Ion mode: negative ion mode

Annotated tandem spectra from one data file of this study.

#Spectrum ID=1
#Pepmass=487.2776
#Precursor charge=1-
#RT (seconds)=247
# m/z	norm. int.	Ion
73.0406	41	C2H5N2O-
101.0358	35	C3H5N2O2-
158.1189	91	C8H16NO2-
227.2133	39	C13H27N2O-
284.2348	17	C15H30N3O2-
413.2411	49	C19H33N4O6-
425.2418	18	C20H33N4O6-
443.2517	43	C20H35N4O7-
457.2671	21	C21H37N4O7-
469.2672	14	C22H37N4O7-
487.2781	100	C22H39N4O8- precursor
END
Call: The ion is C22H39N4O8-.

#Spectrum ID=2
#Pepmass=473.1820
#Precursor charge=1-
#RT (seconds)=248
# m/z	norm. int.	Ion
71.0137	14	C3H3O2-
73.0294	36	C3H5O2-
87.0088	9	C3H3O3-
117.0195	100	C4H5O4-
329.1764	68	C20H25O4-
373.1660	31	C21H25O6-
383.1501	9	C22H23O6-
385.2033	13	C23H29O5-
473.1824	95	C25H29O9- precursor
END
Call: The ion is C25H29O9-.

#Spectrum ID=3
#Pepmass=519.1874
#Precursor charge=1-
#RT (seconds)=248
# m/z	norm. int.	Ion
71.0137	15	C3H3O2-
73.0294	35	C3H5O2-
117.0196	100	C4H5O4-
329.1761	64	C20H25O4-
473.1823	86	C25H29O9-
END
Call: The ion is C26H31O11-.

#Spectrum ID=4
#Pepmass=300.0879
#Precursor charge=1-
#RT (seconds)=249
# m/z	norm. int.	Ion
108.0456	11	C6H6NO-
123.0454	10	C7H7O2-
136.0406	5	C7H6NO2-
258.0775	100	C14H12NO4-
300.0881	54	C16H14NO5- precursor
END
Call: C16H14NO5-; most likely C16H15NO5 as [M-H]-. No structure assigned.
Structure candidates for C16H15NO5 [M-H]-, most likely first: COc1cc(C(=O)Nc2ccc(O)cc2)ccc1OC(C)=O, p=0.14; something else, p=0.86

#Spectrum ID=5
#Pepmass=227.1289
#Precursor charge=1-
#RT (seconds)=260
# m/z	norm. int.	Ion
165.1283	23	C11H17O-
183.1388	100	C11H19O2-
227.1286	32	C12H19O4- precursor
END
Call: The ion is C12H19O4-.
